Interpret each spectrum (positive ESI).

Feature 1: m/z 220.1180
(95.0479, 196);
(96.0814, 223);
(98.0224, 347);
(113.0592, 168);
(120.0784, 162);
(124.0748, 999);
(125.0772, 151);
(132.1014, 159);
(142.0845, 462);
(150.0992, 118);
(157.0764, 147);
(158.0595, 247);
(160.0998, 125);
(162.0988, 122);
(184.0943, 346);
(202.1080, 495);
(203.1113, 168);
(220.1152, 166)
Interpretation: Tentative composition C9H18NO5+. Retention time: 34 s.
Candidates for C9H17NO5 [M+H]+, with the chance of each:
- 28% pantothenic acid, CC(C)(CO)C(O)C(=O)NCCC(=O)O
- 72% not listed
Fragment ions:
- 220.1152: C9H18NO5+ (precursor)
- 202.1080: C9H16NO4+ (loss of H2O)
- 184.0943: C9H14NO3+ (loss of 2 H2O)
- 142.0845: C7H12NO2+ (loss of C2H6O3)
- 132.1014: C6H14NO2+ (loss of C3H4O3)
- 124.0748: C7H10NO+ (loss of C2H8O4)
- 113.0592: C6H9O2+
- 98.0224: C4H4NO2+
- 96.0814: C6H10N+
- 95.0479: C6H7O+

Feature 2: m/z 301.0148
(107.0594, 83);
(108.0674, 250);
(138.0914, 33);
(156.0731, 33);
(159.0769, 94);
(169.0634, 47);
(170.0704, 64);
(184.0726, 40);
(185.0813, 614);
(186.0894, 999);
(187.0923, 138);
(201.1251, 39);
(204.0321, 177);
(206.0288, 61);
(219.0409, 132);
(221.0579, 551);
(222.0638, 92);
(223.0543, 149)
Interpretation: Unassigned. Retention time: 44 s.

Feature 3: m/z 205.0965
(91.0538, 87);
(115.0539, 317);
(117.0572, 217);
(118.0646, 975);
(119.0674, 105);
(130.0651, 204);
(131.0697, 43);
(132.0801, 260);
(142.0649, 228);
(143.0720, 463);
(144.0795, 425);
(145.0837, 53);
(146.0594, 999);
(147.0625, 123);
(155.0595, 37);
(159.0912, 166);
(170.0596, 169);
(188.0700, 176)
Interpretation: Level 2: Tryptophan | C11H12N2O2 | [M+H]+ | NC(Cc1c[nH]c2ccccc12)C(=O)O. Compound class: Organoheterocyclic compounds > Indoles and derivatives. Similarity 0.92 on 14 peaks. Retention time: 55 s.
Fragment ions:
- 188.0700: C11H10NO2+ (loss of NH3)
- 170.0596: C11H8NO+ (loss of H2O + NH3)
- 159.0912: C10H11N2+ tryptophan immonium
- 146.0594: C9H8NO+ (loss of C2H5NO)
- 144.0795: C10H10N+ (loss of CH3NO2)
- 142.0649: C10H8N+ (loss of CH5NO2)
- 132.0801: C9H10N+ from *Cc1c[nH]c2ccccc12
- 130.0651: C9H8N+ indolylmethyl (quinolinium)
- 118.0646: C8H8N+ from *c1c[nH]c2ccccc12
- 115.0539: C9H7+ (loss of C2H6N2O2)
- 91.0538: C7H7+

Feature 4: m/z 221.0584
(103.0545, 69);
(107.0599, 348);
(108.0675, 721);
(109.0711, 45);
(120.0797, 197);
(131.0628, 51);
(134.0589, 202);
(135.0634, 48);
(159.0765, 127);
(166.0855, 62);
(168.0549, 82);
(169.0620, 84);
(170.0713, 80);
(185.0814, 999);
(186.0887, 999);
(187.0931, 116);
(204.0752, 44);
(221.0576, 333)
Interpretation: Ion C10H10ClN4+, likely [M+H]+ of C10H9ClN4; structure open. Retention time: 55 s.
Candidates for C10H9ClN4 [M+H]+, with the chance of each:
- 28% 4-N-(6-chloropyridazin-3-yl)benzene-1,4-diamine, Nc1ccc(Nc2ccc(Cl)nn2)cc1
- 4% 4-N-(5-chloropyrimidin-2-yl)benzene-1,4-diamine, Nc1ccc(Nc2ncc(Cl)cn2)cc1
- 3% Nc1ccc(Nc2nccc(Cl)n2)cc1 (in silico)
- 65% not listed
Fragment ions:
- 221.0576: C10H10ClN4+ (precursor)
- 185.0814: C10H9N4+ (loss of HCl)
- 170.0713: C10H8N3+ (loss of H2ClN)
- 120.0797: C8H10N+
- 107.0599: C6H7N2+
- 103.0545: C8H7+

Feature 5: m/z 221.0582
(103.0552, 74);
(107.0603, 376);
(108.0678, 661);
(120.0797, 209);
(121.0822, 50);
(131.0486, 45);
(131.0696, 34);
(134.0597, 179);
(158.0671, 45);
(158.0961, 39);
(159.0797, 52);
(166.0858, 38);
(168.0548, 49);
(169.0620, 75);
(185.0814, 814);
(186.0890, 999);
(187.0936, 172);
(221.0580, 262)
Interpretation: Ion C10H10ClN4+, likely [M+H]+ of C10H9ClN4; structure open. Retention time: 56 s.
Candidates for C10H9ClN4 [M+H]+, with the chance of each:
- 28% 4-N-(6-chloropyridazin-3-yl)benzene-1,4-diamine, Nc1ccc(Nc2ccc(Cl)nn2)cc1
- 4% 4-N-(5-chloropyrimidin-2-yl)benzene-1,4-diamine, Nc1ccc(Nc2ncc(Cl)cn2)cc1
- 3% Nc1ccc(Nc2nccc(Cl)n2)cc1 (in silico)
- 65% not listed
Fragment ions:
- 221.0580: C10H10ClN4+ (precursor)
- 185.0814: C10H9N4+ (loss of HCl)
- 120.0797: C8H10N+
- 107.0603: C6H7N2+
- 103.0552: C8H7+

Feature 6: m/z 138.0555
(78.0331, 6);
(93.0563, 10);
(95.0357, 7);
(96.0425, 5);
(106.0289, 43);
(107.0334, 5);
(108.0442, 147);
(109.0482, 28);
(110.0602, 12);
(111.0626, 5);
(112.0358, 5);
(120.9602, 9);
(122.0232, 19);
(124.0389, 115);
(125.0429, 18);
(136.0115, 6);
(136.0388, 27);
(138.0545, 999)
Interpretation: Composition C7H8NO2+; not identified further. Retention time: 66 s.
Fragment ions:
- 138.0545: C7H8NO2+ (precursor)
- 124.0389: C6H6NO2+ (loss of CH2)
- 122.0232: C6H4NO2+ (loss of CH4)
- 110.0602: C6H8NO+ (loss of CO)
- 108.0442: C6H6NO+ (loss of CH2O)
- 106.0289: C6H4NO+ (loss of CH4O)

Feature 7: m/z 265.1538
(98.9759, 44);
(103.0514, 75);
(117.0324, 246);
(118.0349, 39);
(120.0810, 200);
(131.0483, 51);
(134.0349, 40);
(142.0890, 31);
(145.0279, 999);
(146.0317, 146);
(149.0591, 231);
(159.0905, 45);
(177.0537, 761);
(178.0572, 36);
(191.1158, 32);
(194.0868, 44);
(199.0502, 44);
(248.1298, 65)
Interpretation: Formula C14H20N2O3, ion [M+H]+. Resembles Feruloylputrescine (COc1cc(C=CC(=O)NCCCCN)ccc1O) but not peak for peak; possibly an isomer. Compound class: Phenylpropanoids and polyketides / Cinnamic acids and derivatives. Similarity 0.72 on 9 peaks. Retention time: 140 s.
Fragment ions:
- 248.1298: C14H18NO3+ (loss of NH3)
- 177.0537: C10H9O3+ (loss of C4H12N2)
- 149.0591: C9H9O2+
- 145.0279: C9H5O2+
- 117.0324: C8H5O+
- 103.0514: C3H7N2O2+

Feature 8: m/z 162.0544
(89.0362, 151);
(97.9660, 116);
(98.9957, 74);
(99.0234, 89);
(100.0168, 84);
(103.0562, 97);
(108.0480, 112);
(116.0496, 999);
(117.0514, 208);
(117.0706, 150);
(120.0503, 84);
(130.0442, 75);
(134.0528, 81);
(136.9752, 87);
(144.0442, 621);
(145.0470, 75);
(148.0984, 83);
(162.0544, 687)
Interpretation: Ion C9H8NO2+, likely [M+H]+ of C9H7NO2; structure open. Retention time: 174 s.
Candidates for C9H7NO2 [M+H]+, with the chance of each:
- 23% 2,8-Quinolinediol, O=c1ccc2cccc(O)c2[nH]1
- 5% Quinoline-4,8-diol, Oc1ccnc2c(O)cccc12
- 4% quinoline-2,6-diol, Oc1ccc2nc(O)ccc2c1
- 68% not listed
Fragment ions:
- 162.0544: C9H8NO2+ (precursor)
- 144.0442: C9H6NO+ (loss of H2O)
- 116.0496: C8H6N+ (loss of CH2O2)

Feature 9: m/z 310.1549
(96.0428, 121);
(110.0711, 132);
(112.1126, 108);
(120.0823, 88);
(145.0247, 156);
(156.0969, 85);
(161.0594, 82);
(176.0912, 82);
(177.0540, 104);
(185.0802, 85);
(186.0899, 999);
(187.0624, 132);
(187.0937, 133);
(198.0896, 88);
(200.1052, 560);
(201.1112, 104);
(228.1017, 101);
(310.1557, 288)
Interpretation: Ion C18H20N3O2+, likely [M+H]+ of C18H19N3O2; structure open. Likely class: Indoles and derivatives. Retention time: 186 s.
Candidates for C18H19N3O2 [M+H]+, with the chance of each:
- 23% Cc1nccn1CC1CCc2c(c3cccc(O)c3n2C)C1=O
- 15% Cc1nccn1CC1CCc2c(c3cc(O)ccc3n2C)C1=O
- 15% Cc1nccn1CC1CCc2c(c3ccc(O)cc3n2C)C1=O
- 47% not listed
Fragment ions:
- 310.1557: C18H20N3O2+ (precursor)
- 228.1017: C14H14NO2+ (loss of C4H6N2)
- 200.1052: C13H14NO+
- 198.0896: C13H12NO+
- 186.0899: C12H12NO+
- 161.0594: C10H9O2+
- 112.1126: C7H14N+
- 110.0711: C5H8N3+
- 96.0428: C5H6NO+

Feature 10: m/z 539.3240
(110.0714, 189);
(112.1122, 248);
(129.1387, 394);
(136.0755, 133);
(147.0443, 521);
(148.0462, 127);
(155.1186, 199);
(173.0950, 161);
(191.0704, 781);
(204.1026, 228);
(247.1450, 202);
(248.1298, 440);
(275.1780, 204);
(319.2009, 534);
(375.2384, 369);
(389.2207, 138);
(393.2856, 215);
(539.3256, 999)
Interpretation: Ion C30H43N4O5+, likely [M+H]+ of C30H42N4O5; structure open. Retention time: 213 s.
Candidates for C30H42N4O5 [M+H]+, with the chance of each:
- 13% COc1ccc(C=CC(=O)N2CCCCNCCCNC(c3ccc(O)cc3)CC(=O)NCCC2)cc1OC (in silico)
- 87% not listed
Fragment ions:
- 539.3256: C30H43N4O5+ (precursor)
- 275.1780: C21H23+
- 204.1026: C12H14NO2+
- 191.0704: C11H11O3+
- 173.0950: C12H13O+
- 155.1186: C8H15N2O+
- 147.0443: C9H7O2+
- 136.0755: C8H10NO+
- 129.1387: C7H17N2+
- 112.1122: C7H14N+
- 110.0714: C5H8N3+

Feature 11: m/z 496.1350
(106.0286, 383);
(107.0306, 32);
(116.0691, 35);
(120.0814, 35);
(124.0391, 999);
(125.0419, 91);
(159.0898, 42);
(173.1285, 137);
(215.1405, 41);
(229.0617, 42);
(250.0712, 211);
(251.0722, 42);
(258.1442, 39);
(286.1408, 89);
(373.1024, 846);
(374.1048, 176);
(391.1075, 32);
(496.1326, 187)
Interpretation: Ion C24H22N3O9+, likely [M+H]+ of C24H21N3O9; structure open. Retention time: 215 s.
Candidates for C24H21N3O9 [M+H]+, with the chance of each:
- 17% O=C(OC1C(O)C(O)C(O)C(OC(=O)c2cccnc2)C1OC(=O)c1cccnc1)c1cccnc1
- 17% O=C(OC1C(O)C(O)C(OC(=O)c2cccnc2)C(OC(=O)c2cccnc2)C1O)c1cccnc1
- 16% O=C(OCC1OC(OC(=O)c2cccnc2)C(O)C(OC(=O)c2cccnc2)C1O)c1cccnc1
- 50% not listed
Fragment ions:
- 496.1326: C24H22N3O9+ (precursor)
- 250.0712: C12H12NO5+
- 159.0898: C10H11N2+
- 124.0391: C6H6NO2+
- 106.0286: C6H4NO+

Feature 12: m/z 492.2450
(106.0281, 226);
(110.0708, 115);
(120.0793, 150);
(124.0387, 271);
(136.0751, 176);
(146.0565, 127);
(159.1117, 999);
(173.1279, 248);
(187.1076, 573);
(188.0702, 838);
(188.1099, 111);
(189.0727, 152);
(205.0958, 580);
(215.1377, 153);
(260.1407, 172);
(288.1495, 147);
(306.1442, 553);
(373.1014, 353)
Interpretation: Ion C23H34N5O7+, likely [M+H]+ of C23H33N5O7; structure open. Retention time: 220 s.
Candidates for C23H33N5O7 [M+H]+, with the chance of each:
- 21% CC(C)C(NC(=O)C(N)CO)C(=O)NC(C(=O)NC(Cc1c[nH]c2ccccc12)C(=O)O)C(C)O (in silico)
- 79% not listed
Fragment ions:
- 288.1495: C7H22N5O7+
- 215.1377: C10H19N2O3+
- 205.0958: C11H13N2O2+
- 188.0702: C11H10NO2+
- 187.1076: C8H15N2O3+
- 173.1279: C8H17N2O2+
- 159.1117: C7H15N2O2+
- 146.0565: C4H8N3O3+
- 136.0751: C8H10NO+
- 124.0387: C6H6NO2+
- 120.0793: C8H10N+
- 110.0708: C5H8N3+
- 106.0281: C6H4NO+

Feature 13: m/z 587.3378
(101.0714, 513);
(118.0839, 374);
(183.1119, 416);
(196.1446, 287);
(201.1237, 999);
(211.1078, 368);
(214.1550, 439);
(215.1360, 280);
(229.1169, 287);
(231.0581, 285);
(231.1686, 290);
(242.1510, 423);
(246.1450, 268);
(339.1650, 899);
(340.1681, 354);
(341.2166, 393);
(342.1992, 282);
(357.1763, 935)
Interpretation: Ion C26H47N6O9+, likely [M+H]+ of C26H46N6O9; structure open. Likely class: Carboxylic acids and derivatives. Retention time: 225 s.
Fragment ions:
- 357.1763: C15H25N4O6+
- 246.1450: C10H20N3O4+
- 231.1686: C11H23N2O3+
- 214.1550: C10H20N3O2+
- 211.1078: C10H15N2O3+
- 201.1237: C9H17N2O3+
- 196.1446: C10H18N3O+
- 183.1119: C9H15N2O2+
- 101.0714: C4H9N2O+

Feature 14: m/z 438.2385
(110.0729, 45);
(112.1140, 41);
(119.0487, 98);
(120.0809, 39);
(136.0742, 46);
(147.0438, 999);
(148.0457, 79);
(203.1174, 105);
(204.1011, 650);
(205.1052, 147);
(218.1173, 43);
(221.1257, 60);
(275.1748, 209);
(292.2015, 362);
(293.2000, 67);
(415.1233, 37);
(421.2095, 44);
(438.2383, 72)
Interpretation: [M+H]+ of C25H31N3O4. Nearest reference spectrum Dicoumaroyl Spermidine, O=C(C=Cc1ccc(O)cc1)NCCCCNCCCNC(=O)C=Cc1ccc(O)cc1; the fit is partial, so an isomer is as likely. (Benzenoids / Benzene and substituted derivatives). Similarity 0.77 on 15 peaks. Retention time: 245 s.
Fragment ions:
- 438.2383: C25H32N3O4+ (precursor)
- 421.2095: C25H29N2O4+ (loss of NH3)
- 293.2000: C20H25N2+
- 275.1748: C16H23N2O2+
- 221.1257: C12H17N2O2+
- 204.1011: C12H14NO2+
- 203.1174: C12H15N2O+
- 147.0438: C9H7O2+
- 119.0487: C8H7O+

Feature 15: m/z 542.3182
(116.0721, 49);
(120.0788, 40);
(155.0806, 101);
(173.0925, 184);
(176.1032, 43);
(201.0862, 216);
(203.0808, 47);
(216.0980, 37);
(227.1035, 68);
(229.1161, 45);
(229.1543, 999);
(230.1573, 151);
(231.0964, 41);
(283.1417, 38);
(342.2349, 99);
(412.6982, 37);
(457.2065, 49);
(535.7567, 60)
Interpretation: Ion C25H44N5O8+, likely [M+H]+ of C25H43N5O8; structure open. Likely class: Polypeptides. Retention time: 247 s.
Fragment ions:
- 231.0964: C9H15N2O5+
- 229.1543: C11H21N2O3+
- 203.0808: C11H11N2O2+
- 201.0862: C8H13N2O4+
- 176.1032: C6H14N3O3+
- 173.0925: C7H13N2O3+
- 155.0806: C7H11N2O2+

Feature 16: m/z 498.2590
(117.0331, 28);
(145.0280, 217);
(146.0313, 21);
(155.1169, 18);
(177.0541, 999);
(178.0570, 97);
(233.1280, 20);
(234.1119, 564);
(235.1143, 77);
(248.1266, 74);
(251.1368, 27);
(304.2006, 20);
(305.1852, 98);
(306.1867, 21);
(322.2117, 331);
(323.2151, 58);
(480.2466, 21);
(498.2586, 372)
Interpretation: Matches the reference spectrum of Di-feruloyl-spermidine. Formula C27H35N3O6, ion [M+H]+, structure COc1cc(C=CC(=O)NCCCCNCCCNC(=O)C=Cc2ccc(O)c(OC)c2)ccc1O. Compound class: Phenols. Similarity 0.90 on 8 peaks. Retention time: 257 s.
Fragment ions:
- 498.2586: C27H36N3O6+ (precursor)
- 305.1852: C17H25N2O3+
- 234.1119: C13H16NO3+ from *CCCNC(=O)C=Cc1ccc(O)c(OC)c1
- 177.0541: C10H9O3+ feruloyl acylium
- 145.0280: C9H5O2+

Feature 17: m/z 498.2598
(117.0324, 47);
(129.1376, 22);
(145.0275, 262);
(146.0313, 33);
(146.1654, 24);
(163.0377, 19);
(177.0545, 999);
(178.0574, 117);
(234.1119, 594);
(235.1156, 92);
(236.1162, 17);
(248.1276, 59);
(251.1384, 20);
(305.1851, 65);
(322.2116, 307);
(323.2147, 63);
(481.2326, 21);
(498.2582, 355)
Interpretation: [M+H]+ of Di-feruloyl-spermidine (C27H35N3O6); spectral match. COc1cc(C=CC(=O)NCCCCNCCCNC(=O)C=Cc2ccc(O)c(OC)c2)ccc1O. (Phenols). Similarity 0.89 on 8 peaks. Retention time: 258 s.
Fragment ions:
- 498.2582: C27H36N3O6+ (precursor)
- 322.2116: C17H28N3O3+
- 305.1851: C17H25N2O3+
- 234.1119: C13H16NO3+ from *CCCNC(=O)C=Cc1ccc(O)c(OC)c1
- 177.0545: C10H9O3+ feruloyl acylium
- 146.1654: C7H20N3+
- 145.0275: C9H5O2+

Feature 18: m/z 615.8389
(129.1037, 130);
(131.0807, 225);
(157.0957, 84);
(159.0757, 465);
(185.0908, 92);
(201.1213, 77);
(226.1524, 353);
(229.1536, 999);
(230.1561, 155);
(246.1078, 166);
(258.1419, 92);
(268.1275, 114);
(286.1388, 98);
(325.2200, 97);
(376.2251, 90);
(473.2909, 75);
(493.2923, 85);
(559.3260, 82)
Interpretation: Unknown. Retention time: 267 s.

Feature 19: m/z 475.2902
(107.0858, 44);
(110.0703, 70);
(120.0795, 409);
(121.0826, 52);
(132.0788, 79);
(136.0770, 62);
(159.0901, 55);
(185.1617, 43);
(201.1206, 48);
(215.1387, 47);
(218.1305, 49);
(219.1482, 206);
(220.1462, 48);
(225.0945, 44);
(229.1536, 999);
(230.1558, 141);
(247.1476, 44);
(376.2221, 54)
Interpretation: Ion C25H39N4O5+, likely [M+H]+ of C25H38N4O5; structure open. Retention time: 273 s.
Candidates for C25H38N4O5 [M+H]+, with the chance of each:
- 12% CCC(C)C(NC(=O)C1CCCN1C(=O)C(Cc1ccccc1)NC(=O)C(N)C(C)C)C(=O)O (in silico)
- 5% CC(C)CC(NC(=O)C1CCCN1C(=O)C(Cc1ccccc1)NC(=O)C(N)C(C)C)C(=O)O (in silico)
- 83% not listed
Fragment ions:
- 376.2221: C20H30N3O4+ (loss of C5H9NO)
- 247.1476: C19H19+
- 229.1536: C11H21N2O3+
- 219.1482: C13H19N2O+
- 215.1387: C10H19N2O3+
- 201.1206: C9H17N2O3+
- 159.0901: C10H11N2+
- 132.0788: C9H10N+
- 120.0795: C8H10N+
- 110.0703: C5H8N3+
- 107.0858: C8H11+

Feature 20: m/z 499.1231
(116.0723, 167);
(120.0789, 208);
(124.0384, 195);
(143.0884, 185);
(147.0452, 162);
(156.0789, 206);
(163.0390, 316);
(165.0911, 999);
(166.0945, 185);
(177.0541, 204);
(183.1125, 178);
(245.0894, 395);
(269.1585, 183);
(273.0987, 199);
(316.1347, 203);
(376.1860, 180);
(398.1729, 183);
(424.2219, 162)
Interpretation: Unknown. Retention time: 280 s.

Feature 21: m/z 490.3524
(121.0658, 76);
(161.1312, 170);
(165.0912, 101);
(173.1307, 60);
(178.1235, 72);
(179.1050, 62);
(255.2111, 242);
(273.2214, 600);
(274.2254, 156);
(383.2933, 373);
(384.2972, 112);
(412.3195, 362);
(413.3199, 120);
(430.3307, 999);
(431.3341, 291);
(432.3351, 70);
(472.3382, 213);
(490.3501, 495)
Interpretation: Composition C29H48NO5+; not identified further. Likely class: Steroids and steroid derivatives. Retention time: 288 s.
Fragment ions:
- 490.3501: C29H48NO5+ (precursor)
- 472.3382: C29H46NO4+ (loss of H2O)
- 430.3307: C27H44NO3+ (loss of C2H4O2)
- 412.3195: C27H42NO2+ (loss of C2H6O3)
- 383.2933: C26H39O2+
- 273.2214: C19H29O+
- 255.2111: C19H27+
- 179.1050: C11H15O2+
- 178.1235: C11H16NO+
- 173.1307: C13H17+
- 165.0912: C10H13O2+
- 161.1312: C12H17+
- 121.0658: C8H9O+

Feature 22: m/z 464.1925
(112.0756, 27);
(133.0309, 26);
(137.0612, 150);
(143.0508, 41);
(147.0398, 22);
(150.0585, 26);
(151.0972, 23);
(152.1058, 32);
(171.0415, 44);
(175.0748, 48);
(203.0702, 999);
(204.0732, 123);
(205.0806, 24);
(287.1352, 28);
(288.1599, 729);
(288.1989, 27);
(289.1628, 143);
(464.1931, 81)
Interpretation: Ion C23H30NO9+, likely [M+H]+ of C23H29NO9; structure open. Likely class: Organooxygen compounds. Retention time: 299 s.
Candidates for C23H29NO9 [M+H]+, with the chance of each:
- 21% COc1cc(C=CC=CC(=O)N2CCCCC2)ccc1OC1OC(C(=O)O)C(O)C(O)C1O (in silico)
- 3% COc1ccc(C=CC=CC(=O)N2CCCCC2)cc1OC1OC(C(=O)O)C(O)C(O)C1O (in silico)
- 76% not listed
Fragment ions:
- 464.1931: C23H30NO9+ (precursor)
- 288.1599: C17H22NO3+
- 203.0702: C12H11O3+
- 175.0748: C11H11O2+
- 171.0415: C11H7O2+

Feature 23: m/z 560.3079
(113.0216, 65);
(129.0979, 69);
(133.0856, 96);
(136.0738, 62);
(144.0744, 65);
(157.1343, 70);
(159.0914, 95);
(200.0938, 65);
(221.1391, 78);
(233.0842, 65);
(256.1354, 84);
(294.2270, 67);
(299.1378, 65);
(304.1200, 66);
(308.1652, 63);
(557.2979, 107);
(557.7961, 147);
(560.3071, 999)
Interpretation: Not annotated. Retention time: 302 s.

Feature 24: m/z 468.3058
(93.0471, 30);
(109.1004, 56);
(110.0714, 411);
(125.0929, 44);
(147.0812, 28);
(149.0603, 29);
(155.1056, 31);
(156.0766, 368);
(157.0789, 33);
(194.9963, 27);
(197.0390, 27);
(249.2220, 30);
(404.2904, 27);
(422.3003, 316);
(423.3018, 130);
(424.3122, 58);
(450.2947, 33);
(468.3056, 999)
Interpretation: Ion C24H42N3O6+, likely [M+H]+ of C24H41N3O6; structure open. Retention time: 315 s.
Fragment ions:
- 468.3056: C24H42N3O6+ (precursor)
- 450.2947: C24H40N3O5+ (loss of H2O)
- 424.3122: C23H42N3O4+ (loss of CO2)
- 422.3003: C23H40N3O4+ (loss of CH2O2)
- 404.2904: C23H38N3O3+ (loss of CH2O2 + H2O)
- 249.2220: C17H29O+
- 156.0766: C6H10N3O2+
- 155.1056: C9H15O2+
- 149.0603: C9H9O2+
- 147.0812: C10H11O+
- 110.0714: C5H8N3+
- 109.1004: C8H13+

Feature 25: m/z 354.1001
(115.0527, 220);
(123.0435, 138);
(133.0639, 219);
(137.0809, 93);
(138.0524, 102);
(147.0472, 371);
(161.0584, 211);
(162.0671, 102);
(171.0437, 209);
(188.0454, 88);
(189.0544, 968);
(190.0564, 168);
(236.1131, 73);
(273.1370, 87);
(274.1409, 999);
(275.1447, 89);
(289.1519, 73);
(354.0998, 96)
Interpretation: Ion C16H20NO6S+, likely [M+H]+ of C16H19NO6S; structure open. Retention time: 319 s.
Candidates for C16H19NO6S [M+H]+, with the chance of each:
- 8% O=C(C=CC=Cc1ccc(O)c(OS(=O)(=O)O)c1)N1CCCCC1 (in silico)
- 7% O=C(C=CC=Cc1ccc(OS(=O)(=O)O)c(O)c1)N1CCCCC1 (in silico)
- 85% not listed
Fragment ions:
- 354.0998: C16H20NO6S+ (precursor)
- 274.1409: C16H20NO3+ (loss of SO3)
- 189.0544: C11H9O3+
- 171.0437: C11H7O2+
- 161.0584: C10H9O2+
- 147.0472: C6H11O2S+
- 137.0809: C5H13O4+
- 133.0639: C9H9O+
- 123.0435: C7H7O2+
- 115.0527: C9H7+

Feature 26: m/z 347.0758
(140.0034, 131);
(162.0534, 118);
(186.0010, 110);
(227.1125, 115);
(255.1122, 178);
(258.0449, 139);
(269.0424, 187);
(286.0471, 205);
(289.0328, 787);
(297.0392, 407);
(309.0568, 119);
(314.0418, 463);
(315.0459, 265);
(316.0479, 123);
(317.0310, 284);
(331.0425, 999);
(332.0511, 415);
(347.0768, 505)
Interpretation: [M+H]+ of C17H14O8. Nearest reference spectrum Axillarin, c1(O)cc2oc(-c3ccc(O)c(O)c3)c(OC)c(=O)c2c(O)c1OC; the fit is partial, so an isomer is as likely. Class: Phenylpropanoids and polyketides > Flavonoids. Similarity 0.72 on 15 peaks. Retention time: 336 s.
Fragment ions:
- 347.0768: C17H15O8+ (precursor)
- 331.0425: C16H11O8+ (loss of CH4)
- 317.0310: C15H9O8+ (loss of C2H6)
- 315.0459: C16H11O7+ (loss of CH4O)
- 297.0392: C16H9O6+ (loss of CH6O2)
- 289.0328: C14H9O7+ (loss of C3H6O)
- 269.0424: C15H9O5+ (loss of C2H6O3)

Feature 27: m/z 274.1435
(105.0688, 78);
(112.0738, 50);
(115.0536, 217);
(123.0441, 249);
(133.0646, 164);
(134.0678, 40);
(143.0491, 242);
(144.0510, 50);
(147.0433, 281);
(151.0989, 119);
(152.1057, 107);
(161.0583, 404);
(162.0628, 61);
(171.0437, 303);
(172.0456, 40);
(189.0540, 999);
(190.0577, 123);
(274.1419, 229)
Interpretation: Composition C16H20NO3+; not identified further. Retention time: 337 s.
Fragment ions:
- 274.1419: C16H20NO3+ (precursor)
- 189.0540: C11H9O3+ (loss of C5H11N)
- 171.0437: C11H7O2+
- 161.0583: C10H9O2+
- 152.1057: C9H14NO+
- 147.0433: C9H7O2+
- 143.0491: C10H7O+
- 133.0646: C9H9O+
- 123.0441: C7H7O2+
- 115.0536: C9H7+
- 112.0738: C6H10NO+
- 105.0688: C8H9+

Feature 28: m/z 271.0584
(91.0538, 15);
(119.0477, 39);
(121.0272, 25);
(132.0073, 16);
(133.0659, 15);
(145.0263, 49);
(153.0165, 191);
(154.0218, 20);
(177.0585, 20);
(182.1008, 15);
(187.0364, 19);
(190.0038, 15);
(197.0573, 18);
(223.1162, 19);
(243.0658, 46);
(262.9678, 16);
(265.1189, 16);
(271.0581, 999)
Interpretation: Composition C15H11O5+; not identified further. Retention time: 356 s.
Fragment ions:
- 271.0581: C15H11O5+ (precursor)
- 243.0658: C14H11O4+ (loss of CO)
- 197.0573: C13H9O2+ (loss of C2H2O3)
- 187.0364: C11H7O3+ (loss of C4H4O2)
- 153.0165: C7H5O4+
- 145.0263: C9H5O2+
- 121.0272: C7H5O2+
- 119.0477: C8H7O+
- 91.0538: C7H7+

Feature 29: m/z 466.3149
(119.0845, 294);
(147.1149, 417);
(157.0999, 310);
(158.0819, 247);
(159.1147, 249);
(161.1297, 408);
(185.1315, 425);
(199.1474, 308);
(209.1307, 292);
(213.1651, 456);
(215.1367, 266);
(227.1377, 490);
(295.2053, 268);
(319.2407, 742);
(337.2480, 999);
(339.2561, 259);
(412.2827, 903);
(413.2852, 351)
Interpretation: Composition C26H44NO6+; not identified further. Likely class: Steroids and steroid derivatives. Retention time: 356 s.
Fragment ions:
- 412.2827: C26H38NO3+ (loss of 3 H2O)
- 337.2480: C24H33O+
- 319.2407: C24H31+
- 213.1651: C16H21+
- 209.1307: C16H17+
- 199.1474: C15H19+
- 185.1315: C14H17+
- 159.1147: C12H15+
- 158.0819: C7H12NO3+
- 157.0999: C12H13+
- 147.1149: C11H15+
- 119.0845: C9H11+

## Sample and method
Organisms in the study include: Homo sapiens, Rattus norvegicus
MS platform: maXis
Preparation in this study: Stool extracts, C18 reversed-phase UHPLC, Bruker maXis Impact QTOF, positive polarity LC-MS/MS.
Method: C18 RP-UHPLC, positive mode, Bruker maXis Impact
Material: stool
Project: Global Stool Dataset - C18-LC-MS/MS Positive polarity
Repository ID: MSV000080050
